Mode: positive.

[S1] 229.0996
181.0967=100.0 "C9H13N2O2+ (loss of CH4S)"; 125.0705=26.3 "C6H9N2O+"; 70.0649=23.0 "C4H8N+"; 86.0968=5.2 "C5H12N+"
Assignment: Ion C10H17N2O2S+, likely [M+H]+ of C10H16N2O2S; structure open. Observed at 87 s.
Candidates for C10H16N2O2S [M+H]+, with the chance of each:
  0.42 cyclo(methionylpropyl), CSCCC1NC(=O)C2CCCN2C1=O
  0.58 other

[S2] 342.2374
229.1554=100.0 "C11H21N2O3+"; 70.0649=70.0 "C4H8N+"; 342.2405=49.7 "precursor"; 86.0967=29.1 "C5H12N+"; 211.1446=19.0 "C11H19N2O2+"; 131.0824=6.1; 84.0812=5.0 "C5H10N+"; 104.0519=4.3
Assignment: diprotin A, CCC(C)C(N)C(=O)N1CCCC1C(=O)NC(C(=O)O)C(C)CC or a close isomer (C17H31N3O4, [M+H]+). Likely class: Carboxylic acids and derivatives. Observed at 100 s.
Candidates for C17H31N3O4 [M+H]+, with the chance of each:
  0.15 diprotin A, CCC(C)C(N)C(=O)N1CCCC1C(=O)NC(C(=O)O)C(C)CC
  0.04 Leu-Pro-Ile, CCC(C)C(NC(=O)C1CCCN1C(=O)C(N)CC(C)C)C(=O)O
  0.04 Ile-Pro-Leu, CCC(C)C(N)C(=O)N1CCCC1C(=O)NC(CC(C)C)C(=O)O
  0.77 other

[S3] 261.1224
261.1234=100.0 "precursor"; 107.0491=53.0 "C7H7O+"; 136.0757=46.0 "C8H10NO+"; 120.0806=26.3; 70.0649=22.4 "C4H8N+"; 116.0704=17.1; 154.0736=16.8 "C7H10N2O2+•"; 98.0599=10.5 "C5H8NO+"; 113.0708=8.0 "C5H9N2O+"; 119.0491=6.5 "C8H7O+"; 91.0543=6.3; 233.1284=4.2 "C13H17N2O2+ (loss of CO)"; 147.0439=3.0 "C9H7O2+"; 188.1071=2.9 "C12H14NO+ (loss of C2H3NO2)"; 77.0382=1.5; 164.0704=0.5
Assignment: [M+H]+ of C14H16N2O3. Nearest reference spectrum cyclo(tyrosyl-prolyl), O=C1NC(Cc2ccc(O)cc2)C(=O)N2CCCC12; the fit is partial, so an isomer is as likely. (Organic acids and derivatives / Carboxylic acids and derivatives). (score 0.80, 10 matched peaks). Observed at 115 s.

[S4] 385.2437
215.1386=100.0 "C10H19N2O3+"; 70.0647=37.1 "C4H8N+"; 385.2437=32.3 "precursor"; 127.0861=26.9 "C6H11N2O+"
Assignment: Ion C18H33N4O5+, likely [M+H]+ of C18H32N4O5; structure open. Likely class: Polypeptides. Observed at 128 s.
Candidates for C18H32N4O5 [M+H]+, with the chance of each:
  0.06 CC(C)CC(N)C(=O)NCC(=O)N1CCCC1C(=O)NC(C(=O)O)C(C)C (in silico)
  0.05 CCC(C)C(N)C(=O)NCC(=O)N1CCCC1C(=O)NC(C(=O)O)C(C)C (in silico)
  0.89 other

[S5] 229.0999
181.0974=100.0 "C9H13N2O2+ (loss of CH4S)"; 125.0708=24.2 "C6H9N2O+"; 70.0650=10.9 "C4H8N+"; 229.1009=7.6 "precursor"
Assignment: Ion C10H17N2O2S+, likely [M+H]+ of C10H16N2O2S; structure open. Observed at 156 s.
Candidates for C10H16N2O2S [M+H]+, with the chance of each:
  0.36 cyclo(methionylpropyl), CSCCC1NC(=O)C2CCCN2C1=O
  0.64 other

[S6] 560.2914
217.1179=100.0 "C9H17N2O4+"; 203.1027=26.8 "C8H15N2O4+"; 560.2909=19.2 "precursor"; 231.0975=17.7 "C9H15N2O5+"; 70.0648=16.6 "C4H8N+"; 344.1817=7.7 "C15H26N3O6+"; 86.0960=7.6 "C5H12N+"; 330.2021=5.2 "C15H28N3O5+"; 245.1132=4.8 "C10H17N2O5+"; 141.1017=3.0; 185.0925=2.4; 169.0970=2.2
Assignment: Ion C24H42N5O10+, likely [M+H]+ of C24H41N5O10; structure open. Likely class: Polypeptides. Observed at 169 s.
Candidates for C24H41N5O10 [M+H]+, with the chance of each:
  0.12 CCC(C)C(NC(=O)C(CCC(=O)O)NC(=O)C(N)C(C)O)C(=O)N1CCCC1C(=O)NC(C(=O)O)C(C)O (in silico)
  0.07 CC(C)CC(NC(=O)C(CCC(=O)O)NC(=O)C(N)C(C)O)C(=O)N1CCCC1C(=O)NC(C(=O)O)C(C)O (in silico)
  0.81 other

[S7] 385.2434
215.1385=100.0 "C10H19N2O3+"; 70.0647=33.1 "C4H8N+"; 385.2439=28.2 "precursor"; 127.0862=25.3 "C6H11N2O+"; 272.1602=19.4 "C12H22N3O4+"; 155.0809=13.6 "C7H11N2O2+"; 86.0962=10.6 "C5H12N+"; 268.1650=3.7; 169.1331=3.4; 339.2395=2.8; 229.1553=2.6; 128.0896=1.9; 110.0711=1.1
Assignment: Ion C18H33N4O5+, likely [M+H]+ of C18H32N4O5; structure open. Likely class: Polypeptides. Observed at 188 s.
Candidates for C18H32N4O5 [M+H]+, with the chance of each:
  0.11 CC(C)CC(N)C(=O)NCC(=O)N1CCCC1C(=O)NC(C(=O)O)C(C)C (in silico)
  0.09 CCC(C)C(N)C(=O)NCC(=O)N1CCCC1C(=O)NC(C(=O)O)C(C)C (in silico)
  0.80 other

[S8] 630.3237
244.1293=100.0; 630.3248=88.9 "precursor"; 147.0763=33.3 "C5H11N2O3+"; 129.1022=14.1 "C6H13N2O+"; 245.1321=13.6; 240.1344=13.0 "C11H18N3O3+"; 70.0649=12.0 "C4H8N+"; 227.1027=9.4 "C10H15N2O4+"; 369.1929=8.7; 120.0808=6.7 "C8H10N+"; 387.2030=6.2 "C20H27N4O4+"; 222.1241=5.5 "C11H16N3O2+"; 217.1333=3.8; 84.0806=3.5; 337.1874=3.5; 309.1927=3.2; 304.1658=3.2; 359.2079=3.0
Assignment: Ion C30H44N7O8+, likely [M+H]+ of C30H43N7O8; structure open. Observed at 210 s.
Candidates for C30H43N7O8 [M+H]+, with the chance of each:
  0.23 NCCCCC(NC(=O)C1CCC(=O)N1)C(=O)NC(Cc1ccccc1)C(=O)N1CCCC1C(=O)NC(CCC(N)=O)C(=O)O (in silico)
  0.77 other

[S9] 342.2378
229.1550=100.0 "C11H21N2O3+"; 342.2393=56.2 "precursor"; 70.0649=47.9 "C4H8N+"; 211.1441=17.1 "C11H19N2O2+"; 86.0966=16.2 "C5H12N+"; 183.1497=10.4 "C10H19N2O+"; 98.0600=2.7 "C5H8NO+"; 132.1017=1.8 "C6H14NO2+"
Assignment: diprotin A, C17H31N3O4, [M+H]+, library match (level 2). SMILES C(=O)(NC(C(=O)O)C(C)CC)C1CCCN1C(=O)C(N)C(C)CC Regioisomers cannot be ruled out by MS2. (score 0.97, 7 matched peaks). Observed at 216 s.

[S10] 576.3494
576.3508=100.0 "precursor"; 223.1555=70.4 "C11H19N4O+"; 110.0712=58.3 "C5H8N3+"; 183.1494=55.7 "C10H19N2O+"; 211.1442=32.2 "C11H19N2O2+"; 251.1507=25.3 "C12H19N4O2+"; 178.1344=21.2 "C10H16N3+"; 70.0648=20.2 "C4H8N+"; 116.0707=17.2 "C5H10NO2+"; 326.2084=13.8 "C17H24N7+"; 229.1546=10.2 "C11H21N2O3+"; 138.0663=7.8 "C6H8N3O+"; 86.0964=5.6 "C5H12N+"; 233.1285=1.7; 98.0602=1.5
Assignment: Ion C28H46N7O6+, likely [M+H]+ of C28H45N7O6; structure open. Likely class: Polypeptides. Observed at 236 s.
Candidates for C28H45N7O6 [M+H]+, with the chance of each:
  0.30 CC(C)CC(NC(=O)C1CCCN1C(=O)C(CC(C)C)NC(=O)C(N)Cc1cnc[nH]1)C(=O)N1CCCC1C(=O)O
  0.04 CC(C)CC(N)C(=O)NC(Cc1cnc[nH]1)C(=O)N1CCCC1C(=O)NC(CC(C)C)C(=O)N1CCCC1C(=O)O (in silico)
  0.66 other

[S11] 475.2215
229.1550=100.0 "C11H21N2O3+"; 70.0650=26.7 "C4H8N+"; 171.0769=12.9 "C7H11N2O3+"; 475.2206=4.6 "precursor"; 104.0533=4.1 "C4H10NS+"; 247.0759=3.0; 183.1500=2.3; 153.0659=2.2; 86.0962=2.2; 126.0552=1.6; 116.0705=1.2
Assignment: Composition C20H35N4O7S+; not identified further. Observed at 249 s.

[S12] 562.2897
229.1552=100.0 "C11H21N2O3+"; 70.0650=24.2 "C4H8N+"; 562.2932=17.0 "precursor"; 104.0528=16.2 "C4H10NS+"; 185.0921=10.1 "C8H13N2O3+"; 360.1957=7.8 "C16H30N3O4S+"; 175.1081=6.1 "C7H15N2O3+"; 130.0866=5.9 "C6H12NO2+"; 203.1031=5.3 "C8H15N2O4+"; 316.1323=4.7 "C13H22N3O4S+"; 157.0971=3.7; 86.0965=3.0; 120.0811=2.1; 197.1292=2.1; 112.0751=1.5
Assignment: Ion C24H44N5O8S+, likely [M+H]+ of C24H43N5O8S; structure open. Observed at 252 s.
Candidates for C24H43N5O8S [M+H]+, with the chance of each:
  0.07 CSCCC(NC(=O)C(NC(=O)C(N)C(C)O)C(C)O)C(=O)N1CCCC1C(=O)NC(CC(C)C)C(=O)O (in silico)
  0.05 CCC(C)C(NC(=O)C1CCCN1C(=O)C(CCSC)NC(=O)C(NC(=O)C(N)C(C)O)C(C)O)C(=O)O (in silico)
  0.88 other

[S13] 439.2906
439.2925=100.0 "precursor"; 229.1550=78.4 "C11H21N2O3+"; 70.0649=54.0 "C4H8N+"; 326.2079=48.3 "C16H28N3O4+"; 211.1443=44.8 "C11H19N2O2+"; 183.1494=29.2 "C10H19N2O+"; 86.0964=19.6 "C5H12N+"; 98.0601=10.8 "C5H8NO+"; 324.2290=8.8 "C19H32O4+•"; 230.1583=8.5; 327.2113=7.9; 126.0550=7.5 "C6H8NO2+"; 116.0706=5.6 "C5H10NO2+"; 212.1477=5.0; 71.0684=2.5; 195.1131=1.4; 308.1980=1.3; 167.1187=1.1
Assignment: Ion C22H39N4O5+, likely [M+H]+ of C22H38N4O5; structure open. Likely class: Polypeptides. Observed at 261 s.
Candidates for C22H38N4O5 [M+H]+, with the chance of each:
  0.04 CC(C)CC(N)C(=O)N1CCCC1C(=O)N1CCCC1C(=O)NC(CC(C)C)C(=O)O
  0.04 CCC(C)C(NC(=O)C1CCCN1C(=O)C1CCCN1C(=O)C(N)CC(C)C)C(=O)O (in silico)
  0.03 CCC(C)C(N)C(=O)N1CCCC1C(=O)N1CCCC1C(=O)NC(C(=O)O)C(C)CC (in silico)
  0.03 CCC(C)C(N)C(=O)N1CCCC1C(=O)N1CCCC1C(=O)NC(CC(C)C)C(=O)O (in silico)
  0.86 other

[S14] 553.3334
553.3349=100.0 "precursor"; 229.1549=55.9 "C11H21N2O3+"; 70.0649=25.2 "C4H8N+"; 212.1031=24.5 "C9H14N3O3+"; 309.1454=11.3; 184.1082=9.1 "C8H14N3O2+"; 167.0815=6.8 "C8H11N2O2+"; 195.0767=6.6 "C9H11N2O3+"; 326.2073=6.5 "C16H28N3O4+"; 86.0964=6.5 "C5H12N+"; 325.1875=6.4 "C15H25N4O4+"; 230.1582=6.2; 343.1981=5.1 "C15H27N4O5+"; 239.1393=4.3 "C12H19N2O3+"; 267.1339=4.3 "C13H19N2O4+"; 264.1349=2.8 "C13H18N3O3+"; 440.2509=2.7 "C20H34N5O6+"; 125.0709=2.3 "C6H9N2O+"
Assignment: Ion C26H45N6O7+, likely [M+H]+ of C26H44N6O7; structure open. Observed at 267 s.

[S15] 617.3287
617.3309=100.0 "precursor"; 155.0818=49.8 "C7H11N2O2+"; 183.1492=38.0 "C10H19N2O+"; 70.0651=33.2 "C4H8N+"; 120.0809=23.3 "C8H10N+"; 217.1343=16.1; 211.1444=15.5 "C11H19N2O2+"; 337.2245=14.6 "C19H31NO4+•"; 127.0867=13.5 "C6H11N2O+"; 240.1709=10.1 "C12H22N3O2+"; 252.1346=9.5 "C12H18N3O3+"; 268.1660=8.2 "C13H22N3O3+"; 86.0963=6.0 "C5H12N+"; 229.1565=4.9; 341.1834=4.6; 365.2188=4.2 "C18H29N4O4+"
Assignment: Ion C30H45N6O8+, likely [M+H]+ of C30H44N6O8; structure open. Likely class: Polypeptides. Observed at 277 s.
Candidates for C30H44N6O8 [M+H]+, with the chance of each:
  0.06 CCC(C)C(NC(=O)C1CCCN1C(=O)CNC(=O)C1CCCN1C(=O)C(N)Cc1ccccc1)C(=O)NC(CO)C(=O)O (in silico)
  0.04 CC(C)CC(NC(=O)C1CCCN1C(=O)CNC(=O)C1CCCN1C(=O)C(N)Cc1ccccc1)C(=O)NC(CO)C(=O)O (in silico)
  0.90 other

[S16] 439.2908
439.2926=100.0 "precursor"; 183.1495=55.2 "C10H19N2O+"; 70.0650=37.9 "C4H8N+"; 211.1443=37.0 "C11H19N2O2+"; 324.2285=33.1 "C17H30N3O3+"; 86.0964=23.6 "C5H12N+"; 116.0706=20.5 "C5H10NO2+"; 229.1551=17.1 "C11H21N2O3+"; 326.2077=9.9 "C16H28N3O4+"; 98.0601=6.4 "C5H8NO+"; 184.1527=6.2; 126.0550=3.9 "C6H8NO2+"; 212.1476=3.8; 71.0681=1.9; 296.2341=1.3; 155.1546=1.2; 117.0741=1.0; 255.1711=0.7
Assignment: Ion C22H39N4O5+, likely [M+H]+ of C22H38N4O5; structure open. Likely class: Polypeptides. Observed at 289 s.
Candidates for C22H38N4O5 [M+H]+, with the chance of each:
  0.07 CC(C)CC(N)C(=O)N1CCCC1C(=O)NC(CC(C)C)C(=O)N1CCCC1C(=O)O (in silico)
  0.04 CCC(C)C(N)C(=O)N1CCCC1C(=O)NC(CC(C)C)C(=O)N1CCCC1C(=O)O (in silico)
  0.03 CCC(C)C(NC(=O)C1CCCN1C(=O)C(N)CC(C)C)C(=O)N1CCCC1C(=O)O (in silico)
  0.86 other

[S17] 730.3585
730.3611=100.0 "precursor"; 244.1658=89.8 "C11H22N3O3+"; 217.1337=33.7 "C13H17N2O+"; 70.0649=31.2 "C4H8N+"; 147.1128=16.2 "C6H15N2O2+"; 340.1333=14.6; 226.1555=14.1 "C11H20N3O2+"; 129.1022=11.2 "C6H13N2O+"; 245.1690=10.7; 84.0808=5.1 "C5H10N+"; 391.2348=4.2; 167.0816=4.1 "C8H11N2O2+"; 243.0803=3.6; 488.2881=3.0; 491.2335=2.9; 257.0959=2.6; 101.1073=2.3; 227.1575=2.2
Assignment: Ion C35H52N7O8S+, likely [M+H]+ of C35H51N7O8S; structure open. Likely class: Carboxylic acids and derivatives. Observed at 292 s.

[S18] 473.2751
229.1551=100.0 "C11H21N2O3+"; 70.0651=60.4 "C4H8N+"; 473.2760=34.5 "precursor"; 217.1336=17.3 "C13H17N2O+"; 120.0809=12.2 "C8H10N+"; 245.1286=11.5 "C14H17N2O2+"; 136.0761=9.8 "C8H10NO+"; 263.1400=9.0; 183.1495=8.8 "C10H19N2O+"; 86.0964=6.4 "C5H12N+"; 360.1908=4.3 "C19H26N3O4+"; 127.0872=3.2; 233.1290=2.0
Assignment: Ion C25H37N4O5+, likely [M+H]+ of C25H36N4O5; structure open. Likely class: Polypeptides. Observed at 293 s.
Candidates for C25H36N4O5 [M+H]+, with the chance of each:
  0.16 CCC(C)C(NC(=O)C1CCCN1C(=O)C(Cc1ccccc1)NC(=O)C1CCCN1)C(=O)O (in silico)
  0.05 CC(C)CC(NC(=O)C1CCCN1C(=O)C(Cc1ccccc1)NC(=O)C1CCCN1)C(=O)O (in silico)
  0.79 other

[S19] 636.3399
233.1289=100.0 "C13H17N2O2+"; 376.1875=64.2; 636.3416=58.0 "precursor"; 70.0651=36.7 "C4H8N+"; 261.1241=32.7 "C14H17N2O3+"; 120.0811=27.4 "C8H10N+"; 116.0707=27.0 "C5H10NO2+"; 279.1351=16.7; 136.0760=15.3 "C8H10NO+"; 86.0965=11.9 "C5H12N+"; 521.2776=9.7; 229.1547=5.4 "C11H21N2O3+"; 211.1439=3.4; 351.2085=2.2
Assignment: Ion C34H46N5O7+, likely [M+H]+ of C34H45N5O7; structure open. Observed at 405 s.
Candidates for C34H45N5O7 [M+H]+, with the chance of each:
  0.07 CCC(C)C(NC(=O)C(N)Cc1ccccc1)C(=O)N1CCCC1C(=O)NC(Cc1ccc(O)cc1)C(=O)N1CCCC1C(=O)O (in silico)
  0.03 CC(C)CC(NC(=O)C(N)Cc1ccccc1)C(=O)N1CCCC1C(=O)NC(Cc1ccc(O)cc1)C(=O)N1CCCC1C(=O)O (in silico)
  0.90 other

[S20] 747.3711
233.1290=100.0 "C13H17N2O2+"; 376.1876=53.9; 70.0651=34.2 "C4H8N+"; 261.1241=31.9 "C14H17N2O3+"; 632.3093=31.7; 86.0966=23.3 "C5H12N+"; 747.3726=22.5 "precursor"; 234.1322=15.3; 116.0708=12.5 "C5H10NO2+"; 279.1347=12.2 "C15H15N6+"; 377.1909=10.7; 136.0758=6.8 "C8H10NO+"; 604.3149=5.6; 372.1931=4.7; 469.2462=4.3; 231.1135=3.8; 211.1449=2.7; 344.1978=2.1
Assignment: Ion C39H51N6O9+, likely [M+H]+ of C39H50N6O9; structure open. Likely class: Polypeptides. Observed at 421 s.
Candidates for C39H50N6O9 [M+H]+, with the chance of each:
  0.18 CC(C)CC(NC(=O)C(Cc1ccccc1)NC(=O)C1CCC(=O)N1)C(=O)N1CCCC1C(=O)NC(Cc1ccc(O)cc1)C(=O)N1CCCC1C(=O)O (in silico)
  0.82 other

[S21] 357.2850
357.2863=100.0 "precursor"; 116.0702=22.9 "C5H10NO2+"; 158.0920=19.9 "C6H12N3O2+"; 70.0647=17.2 "C4H8N+"; 175.1185=15.7 "C6H15N4O2+"; 112.0867=10.8 "C5H10N3+"; 130.0972=5.8 "C5H12N3O+"; 298.2374=5.4 "C17H32NO3+ (loss of CH5N3)"; 95.0852=3.9 "C7H11+"; 340.2597=2.6 "C18H34N3O3+ (loss of NH3)"; 72.0808=2.3 "C4H10N+"; 97.0757=2.3 "C5H9N2+"; 85.1008=1.9 "C6H13+"; 183.1739=1.6 "C12H23O+"; 159.0953=1.4; 254.2465=1.3
Assignment: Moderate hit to Arg-C12:0, CCCCCCCCCCCC(=O)NC(CCCN=C(N)N)C(=O)O; C18H36N4O3 as [M+H]+. The formula is firmer than the structure. Branching and double-bond position are not determined by this spectrum. Class: Carboxylic acids and derivatives. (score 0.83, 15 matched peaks). Observed at 545 s.

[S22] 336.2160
136.0753=100.0 "C8H10NO+ tyrosine immonium"; 182.0810=78.5 "C9H12NO3+ (piece *NC(Cc1ccc(O)cc1)C(=O)O)"; 165.0544=28.8 "C9H9O3+ (piece *C(Cc1ccc(O)cc1)C(=O)O)"; 123.0440=16.8 "C7H7O2+"; 147.0440=10.2 "C9H7O2+"; 91.0536=6.8 "C7H7+ benzyl/tropylium"; 336.2182=3.4 "precursor"
Assignment: [M+H]+ of C10:0 N-Acyl Tyrosine (C19H29NO4); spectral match. CCCCCCCCCC(=O)NC(Cc1ccc(O)cc1)C(=O)O. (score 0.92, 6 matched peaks). Observed at 584 s.

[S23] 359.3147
341.3046=100.0 "C21H41O3+ (loss of H2O)"; 267.2675=79.0 "C18H35O+ (loss of C3H8O3)"; 95.0850=54.8 "C7H11+"; 85.1006=28.3 "C6H13+"; 109.1007=25.1 "C8H13+"; 81.0697=24.3 "C6H9+"; 97.1009=21.3 "C7H13+"; 71.0849=19.0 "C5H11+"; 123.1167=14.6 "C9H15+"; 111.1165=9.6 "C8H15+"; 137.1324=9.4 "C10H17+"; 249.2569=8.0 "C18H33+"; 67.0538=4.6 "C5H7+"; 151.1475=3.3 "C11H19+"; 165.1630=2.7 "C12H21+"
Assignment: [M+H]+ of C21H42O4. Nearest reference: MG 18:0; the fit is partial. Branching and the place of the chain on the backbone are not determined. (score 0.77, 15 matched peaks). Observed at 978 s.

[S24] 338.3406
338.3412=100.0 "precursor"; 321.3148=18.4 "C22H41O+ (loss of NH3)"; 83.0851=12.6 "C6H11+"; 97.1008=10.6 "C7H13+"; 303.3040=7.6 "C22H39+ (loss of H2O + NH3)"; 95.0852=7.4 "C7H11+"; 100.0753=6.1 "C5H10NO+"; 81.0695=5.8 "C6H9+"; 114.0911=5.2 "C6H12NO+"; 69.0695=5.2; 121.1009=4.7 "C9H13+"; 93.0695=4.4 "C7H9+"; 135.1165=4.4 "C10H15+"; 107.0852=4.3 "C8H11+"; 111.1167=4.2 "C8H15+"; 109.1008=4.1 "C8H13+"; 128.1069=3.1 "C7H14NO+"; 86.0598=3.0 "C4H8NO+"
Assignment: FA 22:1 amide, C22H43NO, [M+H]+ (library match). Class: fatty acid amide. Observed at 1070 s.

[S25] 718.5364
563.5033=100.0 "C36H67O4+"; 718.5386=83.8 "precursor"; 95.0853=25.5 "C7H11+"; 109.1013=19.6 "C8H13+"; 81.0697=15.2 "C6H9+"; 135.1171=12.7 "C10H15+"; 121.1019=10.9 "C9H13+"; 151.1488=6.8 "C11H19+"; 67.0538=4.9 "C5H7+"
Assignment: Composition C39H77NO8P+; not identified further. Likely class: Glycerophospholipids. Observed at 1127 s.

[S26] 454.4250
394.4041=100.0 "C26H52NO+ (loss of C2H4O2)"; 436.4149=39.0 "C28H54NO2+ (loss of H2O)"; 86.0596=15.3 "C4H8NO+"; 366.4096=7.0 "C25H52N+ (loss of C3H4O3)"; 376.3933=4.3 "C26H50N+ (loss of C2H6O3)"
Assignment: Ion C28H56NO3+, likely [M+H]+ of C28H55NO3; structure open. Observed at 1182 s.
Candidates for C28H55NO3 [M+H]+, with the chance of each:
  0.12 CCCCCCCCCCCCCCCCCCCCCCCC(=O)C(CO)NC(C)=O (in silico)
  0.88 other

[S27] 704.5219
563.5038=100.0 "C36H67O4+"; 95.0857=35.6 "C7H11+"; 704.5244=29.4 "precursor"; 109.1012=24.6 "C8H13+"; 83.0853=15.8 "C6H11+"; 294.2796=13.7 "C19H36NO+"; 135.1168=12.6 "C10H15+"; 239.2378=10.9; 121.1012=9.8 "C9H13+"; 149.1329=5.6 "C11H17+"; 163.1482=4.7 "C12H19+"
Assignment: [M+H]+ of PE 33:1, C38H74NO8P (rule-based lipid annotation). Observed at 1212 s.

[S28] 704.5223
563.5036=100.0 "C36H67O4+"; 704.5212=33.0 "precursor"; 95.0854=32.8 "C7H11+"; 81.0699=19.6 "C6H9+"; 109.1011=19.1 "C8H13+"; 294.2805=14.5; 239.2376=12.1 "C16H31O+"; 135.1168=12.0 "C10H15+"; 121.1006=11.8 "C9H13+"; 313.2729=8.3 "C19H37O3+"; 71.0850=5.0 "C5H11+"
Assignment: PE 33:1, C38H74NO8P, [M+H]+; phosphatidylethanolamine by its class-specific fragments. Observed at 1258 s.

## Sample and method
Organism: Burkholderia cenocepacia
Acquired on: impact II
Run details: extract: C18 solid-phase extraction; medium: LB; dose: 30 uM; time: 24 h; strain: K56-2
Title: Burkholderia trimethoprim SCFM2vsLB
